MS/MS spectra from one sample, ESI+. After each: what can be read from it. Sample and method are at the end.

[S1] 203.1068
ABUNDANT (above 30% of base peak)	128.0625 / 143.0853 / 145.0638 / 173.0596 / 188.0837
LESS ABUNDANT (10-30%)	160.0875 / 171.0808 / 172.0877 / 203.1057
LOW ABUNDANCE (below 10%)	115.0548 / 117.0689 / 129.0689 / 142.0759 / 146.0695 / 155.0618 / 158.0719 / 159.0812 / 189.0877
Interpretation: Composition C13H15O2+; not identified further. Likely class: Naphthalenes. Confidence 1.00. Retention time: 3.7 min.
Fragment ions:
- 203.1057 C13H15O2+ (precursor)
- 188.0837 C12H12O2+•
- 173.0596 C11H9O2+ (C2H6 lost)
- 172.0877 C12H12O+•
- 171.0808 C12H11O+ (CH4O lost)
- 160.0875 C11H12O+•
- 159.0812 C11H11O+ (C2H4O lost)
- 143.0853 C11H11+ (C2H4O2 lost)
- 128.0625 C10H8+•
- 115.0548 C9H7+ (C4H8O2 lost)

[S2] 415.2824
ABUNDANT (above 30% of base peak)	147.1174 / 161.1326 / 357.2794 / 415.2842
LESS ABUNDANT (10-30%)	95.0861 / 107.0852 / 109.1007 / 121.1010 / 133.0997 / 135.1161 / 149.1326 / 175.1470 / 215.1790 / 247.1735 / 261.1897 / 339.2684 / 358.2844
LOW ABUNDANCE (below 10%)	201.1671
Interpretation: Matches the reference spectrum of ChenoDeoxyCholic acid. Formula C24H40O4, ion [M+Na]+, structure CC(CCC(=O)O)C1CCC2C3C(O)CC4CC(O)CCC4(C)C3CCC12C. The isomer CC(CCC(=O)O)C1CCC2C3CCC4C(O)C(O)CCC4(C)C3CCC12C fits about as well. Retention time: 3.9 min.
Fragment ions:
- 415.2842 C24H40NaO4+ (precursor)
- 357.2794 C24H37O2+ (H3NaO2 lost)
- 215.1790 C16H23+
- 161.1326 C12H17+
- 149.1326 C11H17+
- 147.1174 C11H15+
- 135.1161 C10H15+
- 121.1010 C9H13+
- 109.1007 C8H13+
- 107.0852 C8H11+
- 95.0861 C7H11+

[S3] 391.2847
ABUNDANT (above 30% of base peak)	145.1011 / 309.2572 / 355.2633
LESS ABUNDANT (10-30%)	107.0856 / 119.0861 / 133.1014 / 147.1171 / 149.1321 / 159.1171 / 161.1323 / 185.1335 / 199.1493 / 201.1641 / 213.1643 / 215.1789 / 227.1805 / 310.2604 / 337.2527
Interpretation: 12-Ketolithocholic acid, C24H38O4, [M+H]+, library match (level 2). SMILES CC(CCC(=O)O)C1CCC2C3CCC4CC(O)CCC4(C)C3CC(=O)C12C. Class: Lipids and lipid-like molecules / Steroids and steroid derivatives. Retention time: 4.0 min.
Fragment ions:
- 355.2633 C24H35O2+ (2 H2O lost)
- 337.2527 C24H33O+ (3 H2O lost)
- 309.2572 C23H33+ (CH6O4 lost)
- 227.1805 C17H23+
- 215.1789 C16H23+
- 213.1643 C16H21+
- 201.1641 C15H21+
- 185.1335 C14H17+
- 161.1323 C12H17+
- 159.1171 C12H15+
- 149.1321 C11H17+
- 147.1171 C11H15+
- 145.1011 C11H13+
- 133.1014 C10H13+
- 119.0861 C9H11+
- 107.0856 C8H11+

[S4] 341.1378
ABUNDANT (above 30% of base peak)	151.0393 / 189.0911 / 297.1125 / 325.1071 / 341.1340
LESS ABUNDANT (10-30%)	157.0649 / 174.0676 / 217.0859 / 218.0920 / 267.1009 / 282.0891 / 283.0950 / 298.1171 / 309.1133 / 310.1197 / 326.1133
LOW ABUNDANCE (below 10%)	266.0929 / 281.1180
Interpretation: Level 3: C20H20O5 | [M+H]+ | alpha-guaiaconic acid or isomer | COc1cc(-c2oc(-c3ccc(O)c(OC)c3)c(C)c2C)ccc1O. Retention time: 4.1 min.
Fragment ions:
- 325.1071 C19H17O5+ (CH4 lost)
- 310.1197 C19H18O4+•
- 309.1133 C19H17O4+ (CH4O lost)
- 297.1125 C18H17O4+ (C2H4O lost)
- 282.0891 C17H14O4+•
- 267.1009 C17H15O3+ (C3H6O2 lost)
- 189.0911 C12H13O2+
- 174.0676 C11H10O2+•
- 151.0393 C8H7O3+

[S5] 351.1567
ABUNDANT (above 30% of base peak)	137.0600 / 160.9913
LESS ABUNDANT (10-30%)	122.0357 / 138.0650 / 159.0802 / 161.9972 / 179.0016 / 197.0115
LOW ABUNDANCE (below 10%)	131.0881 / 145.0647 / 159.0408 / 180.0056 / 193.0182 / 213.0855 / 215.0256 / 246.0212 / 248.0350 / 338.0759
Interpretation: Ion C20H24NaO4+, likely [M+Na]+ of C20H24O4; structure open. Confidence 0.91. Retention time: 4.2 min.
Fragment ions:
- 159.0802 C11H11O+
- 145.0647 C10H9O+
- 137.0600 C8H9O2+
- 122.0357 C7H6O2+•
Candidates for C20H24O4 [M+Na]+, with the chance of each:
- 16% Guaiacin, COc1cc(C2c3cc(O)c(OC)cc3CC(C)C2C)ccc1O
- 5% Dihydrodehydrodiisoeugenol, CCCc1cc(OC)c2c(c1)C(C)C(c1ccc(O)c(OC)c1)O2
- 79% not listed

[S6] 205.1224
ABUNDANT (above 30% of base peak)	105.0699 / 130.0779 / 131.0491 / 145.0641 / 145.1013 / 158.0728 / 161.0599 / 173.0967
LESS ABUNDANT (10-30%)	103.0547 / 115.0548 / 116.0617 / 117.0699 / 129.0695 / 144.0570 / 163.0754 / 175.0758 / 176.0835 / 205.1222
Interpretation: Composition C13H17O2+; not identified further. Confidence 0.98. Retention time: 4.2 min.
Fragment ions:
- 205.1222 C13H17O2+ (precursor)
- 176.0835 C11H12O2+•
- 175.0758 C11H11O2+ (C2H6 lost)
- 173.0967 C12H13O+ (CH4O lost)
- 163.0754 C10H11O2+ (C3H6 lost)
- 161.0599 C10H9O2+ (C3H8 lost)
- 158.0728 C11H10O+•
- 145.1013 C11H13+ (C2H4O2 lost)
- 145.0641 C10H9O+ (C3H8O lost)
- 144.0570 C10H8O+•
- 131.0491 C9H7O+ (C4H10O lost)
- 130.0779 C10H10+•
- 129.0695 C10H9+ (C3H8O2 lost)
- 117.0699 C9H9+ (C4H8O2 lost)
- 116.0617 C9H8+•
- 115.0548 C9H7+ (C4H10O2 lost)
- 105.0699 C8H9+
- 103.0547 C8H7+

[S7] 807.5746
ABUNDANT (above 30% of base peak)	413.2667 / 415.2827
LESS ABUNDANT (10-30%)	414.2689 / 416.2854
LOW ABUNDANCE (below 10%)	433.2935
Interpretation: Composition C48H80NaO8+; not identified further. Likely class: Steroids and steroid derivatives. Confidence 1.00. Retention time: 4.3 min.
Fragment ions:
- 433.2935 C24H42NaO5+
- 415.2827 C24H40NaO4+
- 413.2667 C24H38NaO4+

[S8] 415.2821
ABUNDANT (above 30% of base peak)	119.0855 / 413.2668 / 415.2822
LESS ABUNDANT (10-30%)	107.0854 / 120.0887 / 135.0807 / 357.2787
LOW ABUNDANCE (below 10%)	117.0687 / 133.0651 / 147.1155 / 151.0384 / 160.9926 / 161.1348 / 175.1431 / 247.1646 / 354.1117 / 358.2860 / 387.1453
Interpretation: Level 3: C24H40O4 | [M+Na]+ | Deoxycholic acid or isomer | C1CC2(C)C(CCC3C2CC(O)C2(C)C(C(C)CCC(=O)O)CCC32)CC1O. Belongs to Steroids and steroid derivatives. Possibly an in-source product of S7. Retention time: 4.3 min.
Fragment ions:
- 415.2822 C24H40NaO4+ (precursor)
- 357.2787 C24H37O2+ (H3NaO2 lost)
- 135.0807 C9H11O+
- 133.0651 C9H9O+
- 119.0855 C9H11+
- 107.0854 C8H11+

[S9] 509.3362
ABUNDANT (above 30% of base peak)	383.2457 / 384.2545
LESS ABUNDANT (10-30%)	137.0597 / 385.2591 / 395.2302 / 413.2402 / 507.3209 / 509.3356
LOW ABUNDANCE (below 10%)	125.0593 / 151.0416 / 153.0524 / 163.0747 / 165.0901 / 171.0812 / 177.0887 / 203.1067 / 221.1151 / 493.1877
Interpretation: Unassigned. Retention time: 4.7 min.

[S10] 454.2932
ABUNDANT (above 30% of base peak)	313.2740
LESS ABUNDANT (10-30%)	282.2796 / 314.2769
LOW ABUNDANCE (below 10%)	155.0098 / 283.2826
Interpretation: LPE 16:0, C21H44NO7P, [M+H]+; lysophosphatidylethanolamine by its class-specific fragments. Retention time: 4.8 min.
Fragment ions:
- 313.2740 C19H37O3+
- 282.2796 C18H36NO+
- 155.0098 C3H8O5P+

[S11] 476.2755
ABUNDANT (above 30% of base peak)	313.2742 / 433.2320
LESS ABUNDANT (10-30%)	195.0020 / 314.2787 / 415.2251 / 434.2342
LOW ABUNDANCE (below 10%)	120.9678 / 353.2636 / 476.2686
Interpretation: LPE 16:0, C21H44NO7P, [M+Na]+ (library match). The spectrum gives chain length, not branching or attachment site. (lysophosphatidylethanolamine). Retention time: 4.8 min.
Fragment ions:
- 433.2320 C19H39NaO7P+ (C2H5N lost)
- 313.2742 C19H37O3+
- 120.9678 C2H2O4P+

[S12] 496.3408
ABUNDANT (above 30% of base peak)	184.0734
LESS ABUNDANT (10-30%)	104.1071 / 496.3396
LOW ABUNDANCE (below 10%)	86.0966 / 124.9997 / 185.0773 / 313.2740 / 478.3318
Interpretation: LPC 16:0, C24H50NO7P, [M+H]+; lysophosphatidylcholine by its class-specific fragments. Branching and the place of the chain on the backbone are not determined. Retention time: 4.9 min.
Fragment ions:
- 496.3396 C24H51NO7P+ (precursor)
- 313.2740 C19H37O3+
- 184.0734 C5H15NO4P+
- 124.9997 C2H6O4P+
- 104.1071 C5H14NO+
- 86.0966 C5H12N+

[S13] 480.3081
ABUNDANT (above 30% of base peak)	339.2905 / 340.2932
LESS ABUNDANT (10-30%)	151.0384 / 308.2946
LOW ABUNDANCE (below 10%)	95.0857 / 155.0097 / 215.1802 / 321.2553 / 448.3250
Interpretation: lysophosphatidylethanolamine; LPE 18:1; C23H46NO7P; [M+H]+. Retention time: 5.0 min.
Fragment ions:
- 339.2905 C21H39O3+
- 321.2553 C17H38O3P+
- 308.2946 C20H38NO+
- 215.1802 C16H23+
- 155.0097 C3H8O5P+
- 151.0384 C8H7O3+
- 95.0857 C7H11+

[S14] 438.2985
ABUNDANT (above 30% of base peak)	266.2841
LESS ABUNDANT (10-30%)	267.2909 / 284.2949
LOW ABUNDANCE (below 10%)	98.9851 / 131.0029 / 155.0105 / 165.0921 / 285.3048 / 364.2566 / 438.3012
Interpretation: Ion C21H45NO6P+, likely [M+H]+ of C21H44NO6P; structure open. Likely class: Glycerophospholipids. Confidence 0.98. Retention time: 5.0 min.
Fragment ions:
- 438.3012 C21H45NO6P+ (precursor)
- 284.2949 C18H38NO+
- 266.2841 C18H36N+
- 165.0921 C10H13O2+
- 155.0105 C3H8O5P+
- 98.9851 H4O4P+

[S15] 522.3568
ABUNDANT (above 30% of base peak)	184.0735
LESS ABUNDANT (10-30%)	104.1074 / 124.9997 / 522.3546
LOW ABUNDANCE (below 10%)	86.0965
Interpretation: Fragments are those of a lysophosphatidylcholine. Mass fits LPC 18:1, C26H52NO7P, as [M+H]+. Retention time: 5.1 min.
Fragment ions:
- 522.3546 C26H53NO7P+ (precursor)
- 184.0735 C5H15NO4P+
- 124.9997 C2H6O4P+
- 104.1074 C5H14NO+
- 86.0965 C5H12N+

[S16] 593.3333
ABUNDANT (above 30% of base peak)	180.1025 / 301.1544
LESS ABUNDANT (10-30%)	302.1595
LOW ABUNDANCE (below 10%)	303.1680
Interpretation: Composition C33H45N4O6+; not identified further. Likely class: Tetrapyrroles and derivatives. Confidence 1.00. Retention time: 5.1 min.
Fragment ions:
- 301.1544 C17H21N2O3+
- 180.1025 C10H14NO2+

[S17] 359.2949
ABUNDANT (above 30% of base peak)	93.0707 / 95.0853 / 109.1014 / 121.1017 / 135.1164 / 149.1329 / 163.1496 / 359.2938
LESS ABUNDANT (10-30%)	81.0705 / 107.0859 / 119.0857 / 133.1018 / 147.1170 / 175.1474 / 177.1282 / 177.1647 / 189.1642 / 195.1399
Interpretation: Composition C24H39O2+; not identified further. Likely class: Steroids and steroid derivatives. Possibly formed in the source. Confidence 1.00. Retention time: 5.3 min.
Fragment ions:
- 359.2938 C24H39O2+ (precursor)
- 189.1642 C14H21+
- 177.1647 C13H21+
- 177.1282 C12H17O+
- 175.1474 C13H19+
- 149.1329 C11H17+
- 147.1170 C11H15+
- 135.1164 C10H15+
- 133.1018 C10H13+
- 121.1017 C9H13+
- 119.0857 C9H11+
- 109.1014 C8H13+
- 107.0859 C8H11+
- 95.0853 C7H11+
- 93.0707 C7H9+
- 81.0705 C6H9+

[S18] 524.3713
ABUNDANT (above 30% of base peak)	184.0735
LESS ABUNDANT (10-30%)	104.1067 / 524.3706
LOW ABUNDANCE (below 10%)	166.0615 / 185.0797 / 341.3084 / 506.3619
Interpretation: [M+H]+ of LPC 18:0, C26H54NO7P (rule-based lipid annotation). Branching and the place of the chain on the backbone are not determined. Retention time: 5.6 min.
Fragment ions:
- 524.3706 C26H55NO7P+ (precursor)
- 506.3619 C26H53NO6P+ (H2O lost)
- 184.0735 C5H15NO4P+
- 104.1067 C5H14NO+

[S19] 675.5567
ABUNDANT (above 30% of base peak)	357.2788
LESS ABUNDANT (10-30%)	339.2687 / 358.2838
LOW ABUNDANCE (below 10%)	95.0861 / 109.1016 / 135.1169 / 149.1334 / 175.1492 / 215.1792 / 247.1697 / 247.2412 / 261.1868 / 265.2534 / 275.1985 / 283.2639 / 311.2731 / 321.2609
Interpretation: Composition C42H75O6+; not identified further. Likely class: Steroids and steroid derivatives. Confidence 0.90. Retention time: 8.6 min.
Fragment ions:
- 357.2788 C24H37O2+
- 339.2687 C24H35O+
- 311.2731 C23H35+
- 283.2639 C18H35O2+
- 265.2534 C18H33O+
- 247.1697 C16H23O2+
- 215.1792 C16H23+
- 175.1492 C13H19+
- 149.1334 C11H17+
- 135.1169 C10H15+
- 109.1016 C8H13+
- 95.0861 C7H11+

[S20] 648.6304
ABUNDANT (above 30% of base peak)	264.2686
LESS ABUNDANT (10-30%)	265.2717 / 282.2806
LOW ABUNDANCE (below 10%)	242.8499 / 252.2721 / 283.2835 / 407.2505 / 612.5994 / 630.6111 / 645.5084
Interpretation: Lipid: Cer 18:1;O2/24:1 (C42H81NO3, [M+H]+). Retention time: 8.7 min.
Fragment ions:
- 264.2686 C18H34N+
